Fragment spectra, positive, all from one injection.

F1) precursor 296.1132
70.065 37 C4H8N+
72.081 49 C4H10N+
95.073 32
98.060 100 C5H8NO+ loss of C9H10O5
121.028 16 C7H5O2+ loss of C7H13NO4
125.060 11 C7H9O2+ loss of C7H9NO4
133.029 12 C8H5O2+ loss of C6H13NO4
149.023 8 C8H5O3+ loss of C6H13NO3
151.039 8 C8H7O3+ loss of C6H11NO3
153.055 23 C8H9O3+ loss of C6H9NO3
163.039 7 C9H7O3+ loss of C5H11NO3
164.107 16 C10H14NO+ loss of C4H4O5
177.079 10
181.050 15 C9H9O4+ loss of C5H9NO2
190.087 29 C11H12NO2+ loss of C3H6O4
192.102 18 C11H14NO2+ loss of C3H4O4
195.029 8 C9H7O5+ loss of C5H11NO
278.104 10
Annotation: Ion C14H18NO6+, likely [M+H]+ of C14H17NO6; structure open. Confidence 0.96. Retention time: 61 s.

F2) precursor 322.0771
84.044 100 C4H6NO+
85.028 14 C4H5O2+
102.055 22 C4H8NO2+
111.008 5 C5H3O3+
128.034 9 C5H6NO3+ loss of C6H10O7
129.018 10 C5H5O4+ loss of C6H11NO6
130.050 52 C5H8NO3+ loss of C6H8O7
138.019 8 C6H4NO3+ loss of C5H12O7
139.003 5
152.034 8 C7H6NO3+ loss of C4H10O7
156.029 9 C6H6NO4+ loss of C5H10O6
166.050 18 C8H8NO3+ loss of C3H8O7
174.040 6 C6H8NO5+ loss of C5H8O5
176.034 8 C9H6NO3+ loss of C2H10O7
184.061 3
194.045 47 C9H8NO4+ loss of C2H8O6
212.056 30 C9H10NO5+ loss of C2H6O5
222.040 4
Annotation: Composition C11H16NO10+; not identified further. Class: Carboxylic acids and derivatives. Confidence 1.00. Retention time: 62 s.

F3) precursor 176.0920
55.018 1
60.044 3
70.065 64 C4H8N+ loss of C3H6O4
71.049 100 C4H7O+ loss of C3H7NO3
78.997 2
84.044 1
88.076 11 C4H10NO+ loss of C3H4O3
98.060 1
99.044 2
117.055 2
134.081 2
Annotation: Composition C7H14NO4+; not identified further. Confidence 1.00. Retention time: 63 s.

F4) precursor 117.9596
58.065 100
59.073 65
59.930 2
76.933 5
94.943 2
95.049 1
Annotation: Unknown. Retention time: 64 s.

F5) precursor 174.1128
55.934 11
56.935 3
57.070 2
72.081 2
72.937 7
73.937 2
82.065 76 C5H8N+ loss of C3H8O3
90.948 4
100.076 100 C5H10NO+ loss of C3H6O2
106.065 2
117.057 1
118.065 6
128.071 5 C6H10NO2+ loss of C2H6O
132.081 8
144.081 2
145.089 2
146.082 2
159.104 2
Annotation: Ion C8H16NO3+, likely [M+H]+ of C8H15NO3; structure open. Class: Carboxylic acids and derivatives. Confidence 0.99. Retention time: 67 s.

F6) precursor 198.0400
53.939 20
55.018 5 C3H3O+ loss of C5H5NO4
68.049 11 C4H6N+ loss of C4H2O5
80.049 10 C5H6N+ loss of C3H2O5
82.029 9 C4H4NO+ loss of C4H4O4
84.044 8 C4H6NO+ loss of C4H2O4
93.070 6
96.044 100 C5H6NO+ loss of C3H2O4
97.028 11 C5H5O2+ loss of C3H3NO3
103.054 4
108.044 8 C6H6NO+ loss of C2H2O4
121.065 33
123.031 5
124.039 99 C6H6NO2+ loss of C2H2O3
124.076 6
125.023 7 C6H5O3+ loss of C2H3NO2
126.055 5 C6H8NO2+ loss of C2O3
152.034 28 C7H6NO3+ loss of CH2O2
Annotation: Ion C8H8NO5+, likely [M+H]+ of C8H7NO5; structure open. Confidence 0.92. Retention time: 69 s.

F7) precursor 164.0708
54.034 3 C3H4N+ loss of C6H6O2
55.934 9
67.018 4 C4H3O+ loss of C5H7NO
72.937 5
81.033 3 C5H5O+ loss of C4H5NO
81.070 4 C6H9+ loss of C3HNO2
90.947 4
91.054 29 C7H7+ loss of C2H3NO2
94.065 3 C6H8N+ loss of C3H2O2
109.065 8 C7H9O+ loss of C2HNO
118.065 9 C8H8N+ loss of CH2O2
119.049 12 C8H7O+ loss of CH3NO
136.039 6 C7H6NO2+ loss of C2H4
137.060 43 C8H9O2+ loss of HCN
146.060 3 C9H8NO+ loss of H2O
147.044 8 C9H7O2+ loss of NH3
149.047 21 C8H7NO2+•
164.071 100 C9H10NO2+ (precursor)
Annotation: Composition C9H10NO2+; not identified further. Confidence 0.99. Retention time: 70 s.

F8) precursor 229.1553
53.939 2
55.018 1
58.065 18 C3H8N+ loss of C8H13NO3
59.073 3
60.081 25 C3H10N+ loss of C8H11NO3
68.049 2
70.065 100 C4H8N+ loss of C7H13NO3
96.081 2
98.060 2
114.055 11 C5H8NO2+ loss of C6H13NO
114.091 2
115.964 2
121.028 3
124.076 4
126.091 2
142.086 60 C7H12NO2+ loss of C4H9NO
187.916 1
229.155 15 C11H21N2O3+ (precursor)
Annotation: Composition C11H21N2O3+; not identified further. Class: Carboxylic acids and derivatives. Confidence 0.99. Retention time: 71 s.
Ranked candidates for C11H20N2O3 [M]+: Tmap, CC(C(=O)N1CCCC1C(=O)[O-])[N+](C)(C)C 0.30; none of these 0.70

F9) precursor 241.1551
55.018 2
55.054 3
55.934 5
58.065 100 C3H8N+ loss of C9H13NO3
70.065 9 C4H8N+ loss of C8H13NO3
84.081 46 C5H10N+ loss of C7H11NO3
88.952 2
95.013 8 C5H3O2+ loss of C7H18N2O
98.096 10 C6H12N+ loss of C6H9NO3
100.112 4 C6H14N+ loss of C6H7NO3
128.107 25 C7H14NO+ loss of C5H7NO2
140.912 3
144.102 6 C7H14NO2+ loss of C5H7NO
148.002 3
196.097 15 C10H14NO3+ loss of C2H7N
241.155 71 C12H21N2O3+ (precursor)
Annotation: Composition C12H21N2O3+; not identified further. Class: Carboxylic acids and derivatives. Confidence 1.00. Retention time: 72 s.
Ranked candidates: N,N-dimethyl-prolyl-proline, C[N+]1(C)CCCC1C(=O)N1CCCC1C(=O)O as [M]+ 0.30; CN(C)CCC=CC(=O)N1CCCC1C(=O)O as [M+H]+ (in silico) 0.03; none of these 0.67

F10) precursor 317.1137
69.995 1
107.049 4 C7H7O+
118.879 1
123.044 23 C7H7O2+ loss of C9H10N2O3
135.044 9 C8H7O2+ loss of C8H10N2O3
152.071 19 C8H10NO2+ loss of C8H7NO3
162.056 1
164.034 100 C8H6NO3+ loss of C8H11NO2
172.039 2
178.050 34 C9H8NO3+ loss of C7H9NO2
190.050 22 C10H8NO3+ loss of C6H9NO2
Annotation: Tentative composition C16H17N2O5+. Confidence 0.83. Retention time: 73 s.

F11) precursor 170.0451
54.034 8 C3H4N+ loss of C4H4O4
55.934 20
56.049 33 C3H6N+ loss of C4H2O4
66.034 31 C4H4N+ loss of C3H4O4
68.049 4 C4H6N+ loss of C3H2O4
68.997 2
69.934 4
72.937 5
87.008 5 C3H3O3+ loss of C4H5NO
87.945 2
90.947 3
92.049 5 C6H6N+ loss of CH2O4
93.057 7
105.955 5
113.964 2
114.055 100 C5H8NO2+ loss of C2O2
128.951 4
142.050 11 C6H8NO3+ loss of CO
Annotation: Composition C7H8NO4+; not identified further. Confidence 0.97. Retention time: 73 s.

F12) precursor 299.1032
123.044 15 C7H7O2+ loss of C9H8N2O2
132.045 5 C8H6NO+ loss of C8H9NO3
135.045 5 C8H7O2+ loss of C8H8N2O2
135.055 38 C7H7N2O+ loss of C9H8O3
137.060 3
148.039 32 C8H6NO2+ loss of C8H9NO2
150.055 5 C8H8NO2+ loss of C8H7NO2
151.063 6
152.071 10 C8H10NO2+ loss of C8H5NO2
163.050 100 C8H7N2O2+ loss of C8H8O2
177.066 16 C9H9N2O2+ loss of C7H6O2
180.889 4
189.066 7 C10H9N2O2+ loss of C6H6O2
236.071 7 C15H10NO2+ loss of CH5NO2
270.077 6 C15H12NO4+ loss of CH3N
Annotation: Tentative composition C16H15N2O4+. Confidence 0.66. Retention time: 73 s.

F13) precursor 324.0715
132.044 30 C8H6NO+ loss of C6H8O7
137.060 39 C8H9O2+ loss of C6H5NO6
149.047 87 C8H7NO2+•
150.055 46 C8H8NO2+ loss of C6H6O6
164.034 17 C8H6NO3+ loss of C6H8O5
174.055 22 C10H8NO2+ loss of C4H6O6
176.034 47 C9H6NO3+ loss of C5H8O5
177.041 26
178.050 34 C9H8NO3+ loss of C5H6O5
188.034 38 C10H6NO3+ loss of C4H8O5
188.071 21 C11H10NO2+ loss of C3H4O6
190.050 100 C10H8NO3+ loss of C4H6O5
192.066 36 C10H10NO3+ loss of C4H4O5
206.045 68 C10H8NO4+ loss of C4H6O4
216.066 26 C12H10NO3+ loss of C2H4O5
218.045 49 C11H8NO4+ loss of C3H6O4
262.071 28 C13H12NO5+ loss of CH2O3
306.062 21 C14H12NO7+ loss of H2O
Annotation: Ion C14H14NO8+, likely [M+H]+ of C14H13NO8; structure open. Confidence 0.73. Retention time: 74 s.

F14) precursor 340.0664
65.038 7 C5H5+
77.038 4
79.054 27 C6H7+
93.033 7 C6H5O+
94.065 32 C6H8N+
95.049 9 C6H7O+
100.075 4
107.049 3
111.044 69 C6H7O2+
122.060 17 C7H8NO+
123.044 7 C7H7O2+
129.018 4
139.003 4
139.039 100 C7H7O3+
150.055 4 C8H8NO2+ loss of C6H6O7
164.035 6 C8H6NO3+ loss of C6H8O6
166.040 3
180.088 14
Annotation: Precursor ion composition C14H14NO9+; no structure assigned. Retention time: 74 s.

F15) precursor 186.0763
53.039 23 C4H5+ loss of C4H7NO4
55.018 10 C3H3O+ loss of C5H9NO3
55.054 17 C4H7+ loss of C4H5NO4
55.934 23
56.049 100 C3H6N+ loss of C5H6O4
59.940 8
60.044 11 C2H6NO+ loss of C6H6O3
70.065 25 C4H8N+ loss of C4H4O4
72.937 31
79.054 7 C6H7+ loss of C2H5NO4
80.049 8 C5H6N+ loss of C3H6O4
81.033 19 C5H5O+ loss of C3H7NO3
90.948 15
96.961 7
98.060 22 C5H8NO+ loss of C3H4O3
111.068 7
113.964 9
128.951 7
Annotation: Composition C8H12NO4+; not identified further. Confidence 1.00. Retention time: 74 s.
Ranked candidates for C8H13NO5 [M+H-H2O]+: N2-Acetyl-aminoadipate, CC(=O)NC(CCCC(=O)O)C(=O)O 0.15; none of these 0.85

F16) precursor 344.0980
79.054 3
95.049 1
106.065 7 C7H8N+
107.049 31 C7H7O+
109.028 3
123.044 1
134.060 7 C8H8NO+
135.044 54 C8H7O2+
136.076 1
139.039 1
152.071 100 C8H10NO2+ loss of C6H8O7
Annotation: Composition C14H18NO9+; not identified further. Confidence 0.98. Retention time: 74 s.

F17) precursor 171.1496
53.939 32
55.054 45 C4H7+ loss of C5H12N2O
55.934 5
57.070 7 C4H9+ loss of C5H10N2O
57.935 5
70.942 15
72.044 100 C3H6NO+ loss of C6H13N
72.081 6 C4H10N+ loss of C5H9NO
73.028 5
78.997 7
83.085 16 C6H11+ loss of C3H8N2O
88.952 9
89.071 16 C3H9N2O+ loss of C6H10
98.060 4 C5H8NO+ loss of C4H11N
100.112 14 C6H14N+ loss of C3H5NO
107.060 8
125.071 8
125.081 6
Annotation: Ion C9H19N2O+, likely [M+H]+ of C9H18N2O; structure open. Confidence 0.91. Retention time: 75 s.
Ranked candidates for C9H18N2O [M+H]+: 3-Cyclohexyl-1,1-dimethylurea, CN(C)C(=O)NC1CCCCC1 0.32; none of these 0.68

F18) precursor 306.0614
149.047 6
160.040 7 C9H6NO2+ loss of C5H6O5
162.055 9 C9H8NO2+ loss of C5H4O5
164.034 9 C8H6NO3+ loss of C6H6O4
174.055 8 C10H8NO2+ loss of C4H4O5
176.034 11 C9H6NO3+ loss of C5H6O4
188.034 36 C10H6NO3+ loss of C4H6O4
188.071 8 C11H10NO2+ loss of C3H2O5
190.050 100 C10H8NO3+ loss of C4H4O4
198.055 11 C12H8NO2+ loss of C2H4O5
206.045 11 C10H8NO4+ loss of C4H4O3
214.050 13 C12H8NO3+ loss of C2H4O4
216.066 11 C12H10NO3+ loss of C2H2O4
218.045 19 C11H8NO4+ loss of C3H4O3
220.037 14 C11H8O5+•
230.045 8 C12H8NO4+ loss of C2H4O3
232.061 6 C12H10NO4+ loss of C2H2O3
235.060 20 C12H11O5+ loss of C2HNO2
Annotation: Tentative composition C14H12NO7+. Confidence 0.54. May be an in-source fragment of F13. Retention time: 75 s.

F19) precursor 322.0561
84.044 44 C4H6NO+
85.028 9 C4H5O2+
95.013 5 C5H3O2+
102.054 7
115.039 7 C5H7O3+
128.034 6 C5H6NO3+ loss of C9H6O5
130.050 21
148.039 23 C8H6NO2+ loss of C6H6O6
149.048 5
164.034 13 C8H6NO3+ loss of C6H6O5
166.049 9 C8H8NO3+ loss of C6H4O5
175.027 45 C9H5NO3+•
176.034 100 C9H6NO3+ loss of C5H6O5
186.055 11 C11H8NO2+ loss of C3H4O6
194.045 19 C9H8NO4+ loss of C5H4O4
210.040 12 C9H8NO5+ loss of C5H4O3
212.056 11
214.050 7 C12H8NO3+ loss of C2H4O5
Annotation: The ion is best explained as C14H12NO8+. Retention time: 75 s.

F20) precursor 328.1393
61.028 2
69.033 4 C4H5O+
81.033 2
85.028 11 C4H5O2+
97.028 4
99.044 2
103.054 1
106.065 1
109.028 2
121.065 2
127.039 3
131.049 18 C9H7O+ loss of C6H15NO6
137.060 8 C8H9O2+ loss of C7H13NO5
148.076 2
149.060 8 C9H9O2+ loss of C6H13NO5
164.071 1
166.086 100 C9H12NO2+ loss of C6H10O5
328.138 1 C15H22NO7+ (precursor)
Annotation: Composition C15H22NO7+; not identified further. Confidence 0.99. Retention time: 80 s.

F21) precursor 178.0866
55.934 1
68.049 5 C4H6N+ loss of C6H6O2
79.054 2 C6H7+ loss of C4H5NO2
81.070 4 C6H9+ loss of C4H3NO2
91.054 3 C7H7+ loss of C3H5NO2
105.070 2 C8H9+ loss of C2H3NO2
109.065 6 C7H9O+ loss of C3H3NO
115.054 3 C9H7+ loss of CH5NO2
132.081 1 C9H10N+ loss of CH2O2
133.065 1 C9H9O+ loss of CH3NO
135.044 16 C8H7O2+ loss of C2H5N
137.060 12 C8H9O2+ loss of C2H3N
143.049 3 C10H7O+ loss of H2O + NH3
160.076 1 C10H10NO+ loss of H2O
161.060 1 C10H9O2+ loss of NH3
162.055 1 C9H8NO2+ loss of CH4
163.063 12 C9H9NO2+•
178.086 100 C10H12NO2+ (precursor)
Annotation: Composition C10H12NO2+; not identified further. Confidence 1.00. Retention time: 81 s.

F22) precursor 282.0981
57.034 8 C3H5O+
61.028 13 C2H5O2+
69.033 28 C4H5O+
81.033 8 C5H5O+
85.028 90 C4H5O2+ loss of C9H11NO4
85.065 11 C5H9O+ loss of C8H7NO5
91.054 9 C7H7+ loss of C6H9NO6
97.028 31 C5H5O2+ loss of C8H11NO4
119.050 6 C8H7O+ loss of C5H9NO5
127.039 10 C6H7O3+ loss of C7H9NO3
134.096 34 C9H12N+ loss of C4H4O6
151.075 55 C9H11O2+ loss of C4H5NO4
176.071 100 C10H10NO2+ loss of C3H6O4
208.076 15
218.082 13 C12H12NO3+ loss of CH2O2 + H2O
222.077 58 C11H12NO4+ loss of C2H4O2
236.070 12
236.093 15
Annotation: Ion C13H16NO6+, likely [M+H]+ of C13H15NO6; structure open. Confidence 0.92. Retention time: 82 s.

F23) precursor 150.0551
55.018 1
67.054 3
94.065 52 C6H8N+ loss of C2O2
95.049 2
122.060 100 C7H8NO+ loss of CO
150.055 17 C8H8NO2+ (precursor)
Annotation: Composition C8H8NO2+; not identified further. Confidence 1.00. Retention time: 82 s.

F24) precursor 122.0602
53.039 4 C4H5+ loss of C3H3NO
55.018 3
62.929 9
65.039 5 C5H5+ loss of C2H3NO
67.054 20 C5H7+ loss of C2HNO
68.013 9 C3H2NO+ loss of C4H6
77.039 3
78.997 4
79.042 4
79.054 3
80.049 4
82.029 3
93.057 6
94.065 100 C6H8N+ loss of CO
95.049 12 C6H7O+ loss of HCN
96.053 2
97.008 2
122.060 30 C7H8NO+ (precursor)
Annotation: Composition C7H8NO+; not identified further. Confidence 1.00. May be an in-source fragment of F23. Retention time: 82 s.

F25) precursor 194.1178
58.065 8
91.054 31 C7H7+ loss of C4H9NO2
93.070 5 C7H9+ loss of C4H7NO2
103.054 4
107.049 5 C7H7O+ loss of C4H9NO
116.062 7
121.065 16 C8H9O+ loss of C3H7NO
123.044 4 C7H7O2+ loss of C4H9N
129.070 7 C10H9+ loss of CH7NO2
131.049 5
131.085 100 C10H11+ loss of CH5NO2
135.044 14 C8H7O2+ loss of C3H9N
137.060 5 C8H9O2+ loss of C3H7N
141.070 4 C11H9+ loss of 2 H2O + NH3
144.057 10
148.052 3
159.081 52 C11H11O+ loss of H2O + NH3
177.091 13 C11H13O2+ loss of NH3
Annotation: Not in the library, but it fragments like Salsolinol (CC1NCCc2cc(O)c(O)cc21) offset by +14.0157 = +CH2. Ion C11H16NO2+, neutral C11H15NO2. Reads as one more CH2 (methylated form or homolog). Treat the relationship as a lead only. Retention time: 85 s.

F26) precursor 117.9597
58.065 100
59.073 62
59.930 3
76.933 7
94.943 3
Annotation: Unknown. Retention time: 87 s.

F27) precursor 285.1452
57.070 2
72.081 11 C4H10N+
80.951 1
82.065 16 C5H8N+
98.060 3
100.075 1
114.091 100 C6H12NO+ loss of C7H9NO4
124.076 2
126.055 7 C6H8NO2+ loss of C7H13NO3
128.071 20 C6H10NO2+ loss of C7H11NO3
168.066 2
172.061 9 C7H10NO4+ loss of C6H11NO
196.061 4
239.140 3
Annotation: Tentative composition C13H21N2O5+. Class: Carboxylic acids and derivatives. Confidence 0.68. Retention time: 91 s.

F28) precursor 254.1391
57.961 2
60.081 74 C3H10N+ loss of C10H10O4
65.038 3
91.054 8 C7H7+ loss of C6H13NO4
93.033 5 C6H5O+ loss of C7H15NO3
111.044 15 C6H7O2+ loss of C7H13NO2
113.083 2
119.049 7 C8H7O+ loss of C5H13NO3
125.060 47 C7H9O2+ loss of C6H11NO2
147.008 2
149.060 70 C9H9O2+ loss of C4H11NO2
151.076 2
153.055 100 C8H9O3+ loss of C5H11NO
177.056 4
Annotation: Composition C13H20NO4+; not identified further. Confidence 1.00. Retention time: 92 s.

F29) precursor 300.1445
57.033 11 C3H5O+
67.954 3
75.044 32 C3H7O2+
91.054 6 C7H7+
107.909 3
119.050 4 C8H7O+ loss of C6H15NO5
137.060 100 C8H9O2+ loss of C6H13NO4
203.992 3
Annotation: Composition C14H22NO6+; not identified further. Confidence 1.00. Retention time: 97 s.

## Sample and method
Source: Piper
MS platform: Orbitrap ID-X
Preparation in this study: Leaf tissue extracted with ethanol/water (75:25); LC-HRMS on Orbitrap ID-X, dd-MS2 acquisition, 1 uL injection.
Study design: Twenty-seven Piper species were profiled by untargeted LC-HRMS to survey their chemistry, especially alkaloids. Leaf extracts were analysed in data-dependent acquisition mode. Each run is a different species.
This injection: method: LC-HRMS Orbitrap ID-X, dd-MS2, 1 uL injection; extract: ethanol/water 75:25; material: leaf
Dataset: Piper Plants LC-HRMS Screening
